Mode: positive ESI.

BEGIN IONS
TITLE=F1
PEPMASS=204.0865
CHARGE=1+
56.050 31 C3H6N+
60.045 95 C2H6NO+
61.029 59 C2H5O2+
68.050 43 C4H6N+
69.034 32 C4H5O+
70.065 24 C4H8N+
80.049 32 C5H6N+
81.033 50 C5H5O+
84.044 999 C4H6NO+
85.028 83 C4H5O2+
86.096 40 C5H12N+
87.100 24
91.054 27
96.044 217 C5H6NO+
97.028 102 C5H5O2+
98.060 139 C5H8NO+
108.044 24 C6H6NO+
109.029 52 C6H5O2+
114.055 35 C5H8NO2+
126.055 953 C6H8NO2+
127.039 34 C6H7O3+
138.055 851 C7H8NO2+
144.066 317 C6H10NO3+
145.051 20
158.118 26
168.065 123 C8H10NO3+
186.076 98 C8H12NO4+
204.087 152 C8H14NO5+ (precursor)
END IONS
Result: [M+H-H2O]+, C8H15NO6, C1(O)C(O)C(CO)OC(O)C1N=C(C)O, N-acetylglucosamine [level 2] Could also be N-Acetyl-D-Mannosamine (CC(=O)NC(C=O)C(O)C(O)C(O)CO). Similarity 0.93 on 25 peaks. RT = 3.2 min

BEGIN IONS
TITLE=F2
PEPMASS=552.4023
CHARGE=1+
57.070 28
60.081 181 C3H10N+
71.073 64
86.096 535 C5H12N+
98.984 34
104.107 969 C5H14NO+
125.000 296 C2H6O4P+
184.073 999 C5H15NO4P+
534.391 77 C28H57NO6P+
552.402 340 C28H59NO7P+ (precursor)
END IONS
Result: LPC 20:0, C28H58NO7P, [M+H]+; lysophosphatidylcholine by its class-specific fragments. RT = 3.2 min

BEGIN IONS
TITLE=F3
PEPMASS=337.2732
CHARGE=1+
55.055 234 C4H7+
57.034 149 C3H5O+
57.070 38 C4H9+
67.054 495 C5H7+
69.070 265 C5H9+
71.086 17
79.054 117 C6H7+
81.070 517 C6H9+
83.085 138 C6H11+
85.065 18
91.054 77 C7H7+
93.070 125 C7H9+
95.085 430 C7H11+
97.065 30 C6H9O+
97.101 80 C7H13+
105.070 62 C8H9+
107.085 75 C8H11+
109.101 174 C8H13+
111.080 18
119.085 59 C9H11+
121.101 68 C9H13+
123.117 70 C9H15+
133.101 55 C10H13+
135.117 40 C10H15+
137.132 27 C10H17+
147.117 37 C11H15+
149.132 28 C11H17+
161.132 30 C12H17+
163.148 20
175.148 23 C13H19+
209.132 67
227.143 23
245.226 35 C18H29+
263.237 64 C18H31O+
319.241 32
337.274 999 C21H37O3+ (precursor)
END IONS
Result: Composition C21H37O3+; not identified further. RT = 3.2 min

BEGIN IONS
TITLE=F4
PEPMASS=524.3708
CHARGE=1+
57.070 29
60.081 185 C3H10N+
71.073 64
86.096 537 C5H12N+
98.984 36
104.107 984 C5H14NO+
125.000 290 C2H6O4P+
184.073 999 C5H15NO4P+
506.361 72 C26H53NO6P+
524.371 330 C26H55NO7P+ (precursor)
END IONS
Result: Fragments are those of a lysophosphatidylcholine. Mass fits LPC 18:0, C26H54NO7P, as [M+H]+. RT = 3.4 min

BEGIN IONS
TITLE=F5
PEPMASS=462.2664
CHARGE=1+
55.054 85 C4H7+
67.054 88 C5H7+
79.054 86 C6H7+
81.070 166 C6H9+
91.054 104 C7H7+
93.070 137 C7H9+
95.085 144 C7H11+
105.070 207 C8H9+
107.085 165 C8H11+
108.011 80 C2H6NO2S+
109.101 81 C8H13+
119.085 171 C9H11+
121.101 79 C9H13+
126.022 999 C2H8NO3S+
131.085 121 C10H11+
133.101 148 C10H13+
143.085 116 C11H11+
145.101 176 C11H13+
147.117 96 C11H15+
157.101 190 C12H13+
159.117 200 C12H15+
169.101 78 C13H13+
171.117 122 C13H15+
183.117 125 C14H15+
185.132 142 C14H17+
199.148 170 C15H19+
208.064 161 C7H14NO4S+
209.132 258 C16H17+
211.148 85 C16H19+
213.163 152 C16H21+
225.163 74 C17H21+
227.143 177
227.178 107
319.241 270 C24H31+
337.252 630 C24H33O+
462.266 984 C26H40NO4S+ (precursor)
END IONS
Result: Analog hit: Taurocholic acid | CC(CCC(=O)NCCS(=O)(=O)O)C1CCC2C3C(O)CC4CC(O)CCC4(C)C3CC(O)C12C | [M+H-2H2O]+ | delta -18.0106 | -H2O. That gives C26H40NO4S+. RT = 3.1 min

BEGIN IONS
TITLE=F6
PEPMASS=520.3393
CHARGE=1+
55.054 23
59.049 30
60.081 150 C3H10N+
67.054 49 C5H7+
69.070 23
71.073 45
79.054 28
81.070 48 C6H9+
86.060 37
86.096 475 C5H12N+
93.070 31
95.085 38
98.984 30
104.107 805 C5H14NO+
107.085 25
125.000 281 C2H6O4P+
126.022 27
148.004 136
184.073 999 C5H15NO4P+
264.268 33
395.254 38
484.248 42
502.260 36
502.331 43
520.340 226 C26H51NO7P+ (precursor)
END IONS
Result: Level 3: LPC 18:2 | C26H50NO7P | [M+H]+. RT = 3.4 min

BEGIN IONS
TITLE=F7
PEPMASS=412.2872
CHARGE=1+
55.055 33 C4H7+
56.050 467 C3H6N+
61.011 196 C2H5S+
67.054 141 C5H7+
69.070 31 C5H9+
74.060 21 C3H8NO+
79.054 33 C6H7+
81.070 137 C6H9+
83.085 23 C6H11+
87.026 34 C4H7S+
91.054 30 C7H7+
93.070 42 C7H9+
95.085 111 C7H11+
102.055 76 C4H8NO2+
104.053 662 C4H10NS+
107.085 26 C8H11+
109.101 47 C8H13+
133.032 423 C5H9O2S+
133.101 21 C10H13+
150.058 999 C5H12NO2S+
245.226 26 C18H29+
263.237 23 C18H31O+
318.279 55 C21H36NO+
364.284 170 C22H38NO3+
366.282 34 C22H40NOS+
412.287 74 C23H42NO3S+ (precursor)
END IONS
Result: C23H41NO3S, seen as [M+H]+: FA 18:2 amide of methionine. RT = 3.2 min

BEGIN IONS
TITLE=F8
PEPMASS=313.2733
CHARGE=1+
55.054 739 C4H7+
57.070 234 C4H9+
67.054 572 C5H7+
69.070 999 C5H9+
71.085 95 C5H11+
79.054 188 C6H7+
81.070 836 C6H9+
83.085 716 C6H11+
91.054 157 C7H7+
93.070 323 C7H9+
95.085 759 C7H11+
97.065 144 C6H9O+
97.101 588 C7H13+
105.070 156 C8H9+
107.085 250 C8H11+
109.101 384 C8H13+
111.080 84 C7H11O+
111.117 223 C8H15+
119.085 160 C9H11+
121.101 303 C9H13+
123.117 174 C9H15+
133.101 184 C10H13+
135.117 218 C10H15+
147.117 138 C11H15+
149.132 195 C11H17+
151.111 67 C10H15O+
161.132 122 C12H17+
163.148 123 C12H19+
165.127 65 C11H17O+
175.148 102
179.143 60
189.164 71
245.226 266 C18H29+
263.237 335 C18H31O+
281.247 119 C18H33O2+
313.275 72 C19H37O3+ (precursor)
END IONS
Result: Composition C19H37O3+; not identified further. Possibly formed in the source. RT = 3.2 min

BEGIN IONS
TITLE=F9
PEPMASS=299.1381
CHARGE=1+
57.070 10 C4H9+
69.070 9 C5H9+
81.070 12 C6H9+
95.086 12 C7H11+
120.081 15 C8H10N+
170.096 9 C12H12N+
183.091 18 C12H11N2+
194.096 18 C14H12N+
195.105 14
196.097 11 C10H14NO3+
197.107 57 C13H13N2+
198.115 20 C13H14N2+•
210.078 12
211.088 25
211.123 109 C14H15N2+
212.108 11 C14H14NO+
212.130 85 C14H16N2+•
222.092 11 C15H12NO+
224.094 27 C14H12N2O+•
225.102 149 C14H13N2O+
226.110 23 C14H14N2O+•
227.118 8 C14H15N2O+
229.133 10 C14H17N2O+
239.118 104 C15H15N2O+
240.126 57 C15H16N2O+•
253.133 11 C16H17N2O+
254.118 25 C16H16NO2+
255.112 17 C15H15N2O2+
255.149 8 C16H19N2O+
256.119 12
257.128 39 C15H17N2O2+
271.144 133 C16H19N2O2+
282.113 9 C17H16NO3+
283.108 14 C16H15N2O3+
284.115 36 C16H16N2O3+•
299.139 999 C17H19N2O3+ (precursor)
END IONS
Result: Likely formula C17H18N2O3 ([M+H]+, ion C17H19N2O3+). RT = 3.3 min

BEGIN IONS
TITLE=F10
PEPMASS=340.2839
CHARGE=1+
55.055 109 C4H7+
57.070 40 C4H9+
60.045 223 C2H6NO+
67.054 76 C5H7+
69.070 149 C5H9+
71.086 16 C5H11+
79.054 23 C6H7+
81.070 114 C6H9+
83.085 115 C6H11+
91.054 28 C7H7+
93.070 32 C7H9+
95.085 110 C7H11+
97.101 73 C7H13+
105.070 30 C8H9+
107.085 27 C8H11+
109.101 70 C8H13+
111.117 17 C8H15+
119.086 28 C9H11+
121.101 20 C9H13+
123.117 23 C9H15+
133.101 39 C10H13+
135.117 14 C10H15+
137.096 23 C9H13O+
142.159 90 C9H20N+
147.117 28 C11H15+
154.123 37 C9H16NO+
161.132 15 C12H17+
172.133 26 C9H18NO2+
215.143 26
245.226 23 C18H29+
263.237 37 C18H31O+
280.263 149 C18H34NO+
298.152 18
298.274 198 C18H36NO2+
322.275 30 C20H36NO2+
340.284 999 C20H38NO3+ (precursor)
END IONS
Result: Likely formula C20H37NO3 ([M+H]+, ion C20H38NO3+). RT = 3.1 min

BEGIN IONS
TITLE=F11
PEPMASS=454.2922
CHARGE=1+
55.055 49 C4H7+
57.034 49 C3H5O+
57.070 219 C4H9+
59.049 60 C3H7O+
62.060 190 C2H8NO+
67.054 66 C5H7+
69.070 66 C5H9+
71.086 126 C5H11+
79.054 33
81.070 98 C6H9+
83.085 60 C6H11+
85.028 134 C4H5O2+
85.101 69 C6H13+
86.096 40
89.060 44 C4H9O2+
91.054 32
93.070 50 C7H9+
95.085 122 C7H11+
97.101 35
98.984 40 H4O4P+
107.085 31
109.101 64 C8H13+
155.010 43 C3H8O5P+
230.081 36
256.096 36
282.280 115 C18H36NO+
313.273 999 C19H37O3+
393.239 56 C19H38O6P+
436.281 51 C21H43NO6P+
454.296 62 C21H45NO7P+ (precursor)
END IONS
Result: LPE 16:0, C21H44NO7P, [M+H]+; lysophosphatidylethanolamine by its class-specific fragments. The spectrum gives chain length, not branching or attachment site. RT = 3.1 min

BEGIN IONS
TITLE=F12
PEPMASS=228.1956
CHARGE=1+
55.055 349 C4H7+
57.070 67 C4H9+
67.054 491 C5H7+
69.070 207 C5H9+
70.065 38
72.081 44 C4H10N+
79.054 71 C6H7+
81.070 541 C6H9+
83.085 326 C6H11+
85.065 66 C5H9O+
86.096 44 C5H12N+
91.054 71 C7H7+
93.070 123 C7H9+
95.086 999 C7H11+
97.065 59 C6H9O+
97.101 184 C7H13+
105.070 61 C8H9+
107.085 67 C8H11+
109.101 475 C8H13+
111.080 69 C7H11O+
111.117 45 C8H15+
112.050 255
119.086 110 C9H11+
123.117 62 C9H15+
129.091 40
133.101 117 C10H13+
135.117 45 C10H15+
137.096 52
147.116 80 C11H15+
149.132 38
151.148 72 C11H19+
175.148 505 C13H19+
183.113 48
193.159 272 C13H21O+
211.169 116 C13H23O2+
228.196 169 C13H26NO2+ (precursor)
END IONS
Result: Composition C13H26NO2+; not identified further. RT = 3.3 min

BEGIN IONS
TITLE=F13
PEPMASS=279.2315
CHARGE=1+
55.055 100 C4H7+
57.070 39
67.054 944 C5H7+
69.070 119 C5H9+
71.086 74 C5H11+
79.054 125 C6H7+
81.070 999 C6H9+
83.085 76 C6H11+
86.096 39
91.054 58 C7H7+
93.070 135 C7H9+
95.085 804 C7H11+
97.101 39
99.080 41 C6H11O+
105.070 47 C8H9+
107.085 96 C8H11+
109.101 378 C8H13+
119.085 42 C9H11+
120.081 42
121.101 87 C9H13+
123.117 215 C9H15+
131.085 45 C10H11+
133.101 36
135.117 58 C10H15+
137.132 100 C10H17+
145.101 32
147.117 63 C11H15+
149.023 117
149.132 29
151.148 32
161.132 31
165.127 30
173.132 44
243.210 42 C18H27+
261.221 64 C18H29O+
279.231 636 C18H31O2+ (precursor)
END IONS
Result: Composition C18H31O2+; not identified further. Class: Fatty Acyls. Possibly formed in the source. RT = 3.2 min

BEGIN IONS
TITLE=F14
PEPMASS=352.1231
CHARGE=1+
55.055 44 C4H7+
60.045 66 C2H6NO+
67.054 206 C5H7+
69.070 51 C5H9+
79.054 65 C6H7+
81.070 228 C6H9+
83.086 34
90.055 999 C3H8NO2+
91.054 34
93.070 66 C7H9+
95.049 31
95.086 195 C7H11+
107.085 39
109.101 84 C8H13+
112.039 39
119.086 35
121.028 167 C7H5O2+
121.101 44 C9H13+
123.044 35
123.117 35
150.055 28
151.039 55 C8H7O3+
157.101 37
167.034 76 C8H7O4+
178.050 28
179.034 65 C9H7O4+
196.060 45
197.044 65
214.071 37
227.143 57
232.082 33
245.227 54
263.237 52
274.092 282 C11H16NO7+
306.279 31
334.113 62 C13H20NO9+
END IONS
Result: Composition C13H22NO10+; not identified further. RT = 3.1 min

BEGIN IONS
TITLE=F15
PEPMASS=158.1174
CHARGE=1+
55.055 27
56.050 321 C3H6N+
67.054 24
69.070 182 C5H9+
70.065 176 C4H8N+
84.044 83 C4H6NO+
84.081 81 C5H10N+
86.096 351 C5H12N+
87.055 25
95.085 24
98.060 98 C5H8NO+
102.055 194 C4H8NO2+
102.091 38
112.076 258 C6H10NO+
112.112 999 C7H14N+
116.071 34
130.065 26
130.123 67 C7H16NO+
140.071 63
158.117 367 C8H16NO2+ (precursor)
END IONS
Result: Likely formula C8H15NO2 ([M+H]+, ion C8H16NO2+). RT = 3.2 min.
Candidates for C8H15NO2 [M+H]+, with the chance of each: 13% 2-(ethenylamino)-4-methylpentanoic acid, C=CNC(CC(C)C)C(=O)O; 4% 2-methyl-4-(2-methylpropyl)-1,3-oxazolidin-5-one, CC(C)CC1NC(C)OC1=O; 83% other

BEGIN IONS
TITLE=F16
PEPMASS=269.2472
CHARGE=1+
55.055 627 C4H7+
57.070 513 C4H9+
67.054 391 C5H7+
69.070 999 C5H9+
71.086 267 C5H11+
73.065 43 C4H9O+
79.054 281 C6H7+
81.070 659 C6H9+
83.049 68 C5H7O+
83.085 697 C6H11+
85.101 110 C6H13+
91.054 48 C7H7+
93.070 455 C7H9+
95.085 514 C7H11+
97.065 275 C6H9O+
97.101 507 C7H13+
107.085 407 C8H11+
109.101 274 C8H13+
111.080 185 C7H11O+
111.117 156 C8H15+
121.101 493 C9H13+
123.117 200 C9H15+
125.096 119 C8H13O+
125.132 52 C9H17+
135.117 519 C10H15+
137.132 139 C10H17+
139.112 111 C9H15O+
149.132 350
153.127 86 C10H17O+
163.148 204
167.143 63 C11H19O+
177.163 73
181.159 45 C12H21O+
219.211 988 C16H27+
237.221 686 C16H29O+
269.249 171 C17H33O2+ (precursor)
END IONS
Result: Composition C17H33O2+; not identified further. Class: Fatty Acyls. RT = 3.2 min.
Candidates for C17H34O3 [M+H-H2O]+, with the chance of each: 7% methyl 7-hydroxyhexadecanoate, CCCCCCCCCC(O)CCCCCC(=O)OC; 7% methyl 10-hydroxyhexadecanoate, CCCCCCC(O)CCCCCCCCC(=O)OC; 6% methyl 8-hydroxyhexadecanoate, CCCCCCCCC(O)CCCCCCC(=O)OC; 5% methyl 6-hydroxyhexadecanoate, CCCCCCCCCCC(O)CCCCC(=O)OC; 3% methyl 9-hydroxyhexadecanoate, CCCCCCCC(O)CCCCCCCC(=O)OC; 72% other

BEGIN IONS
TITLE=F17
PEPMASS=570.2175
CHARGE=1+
59.049 269 C3H7O+
67.054 34
79.054 41 C6H7+
81.070 63 C6H9+
86.096 60 C5H12N+
91.054 35
93.070 50 C7H9+
95.085 45 C7H11+
104.107 37
105.070 79 C8H9+
107.086 39
119.085 31
131.071 65 C6H11O3+
131.085 31
143.085 38
145.101 51 C11H13+
157.101 48 C12H13+
159.117 89 C12H15+
169.101 38
171.117 29
184.074 54
197.952 37
239.962 48 C4H2NO11+
253.195 148 C19H25+
282.009 63 C7H8NO11+
290.013 37
354.046 65 C14H12NO10+
408.092 52 C18H18NO10+
496.163 52
498.183 57
500.155 74 C25H26NO10+
514.170 157
516.186 999 C26H30NO10+
534.197 413 C26H32NO11+
552.208 468 C26H34NO12+
570.218 801 C26H36NO13+ (precursor)
END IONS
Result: Formula only (level 4): ion C26H36NO13+; adduct uncertain. RT = 3.1 min

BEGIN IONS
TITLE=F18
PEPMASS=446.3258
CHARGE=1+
55.055 29
67.054 38
69.070 40 C5H9+
81.070 44 C6H9+
83.085 21
91.054 135 C7H7+
93.070 23
95.049 27
95.085 37
119.049 195 C8H7O+
123.044 222 C7H7O2+
136.076 999 C8H10NO+
147.044 103 C9H7O2+
165.054 430 C9H9O3+
182.081 809 C9H12NO3+
400.320 28
446.330 31 C27H44NO4+ (precursor)
END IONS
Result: Composition C27H44NO4+; not identified further. Class: Carboxylic acids and derivatives. RT = 3.2 min

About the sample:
Source: Mus musculus
Instrument: Q Exactive
Preparation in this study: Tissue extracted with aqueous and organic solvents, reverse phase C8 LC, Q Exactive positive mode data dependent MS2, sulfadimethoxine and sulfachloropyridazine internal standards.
Sample: time: 89 days post infection; method: C8 reverse phase, positive mode, Q Exactive ddMS2; material: small intestine contents; treatment: Trypanosoma cruzi infection
Dataset: Mice GIMap Small-Intestine Positive
Accession: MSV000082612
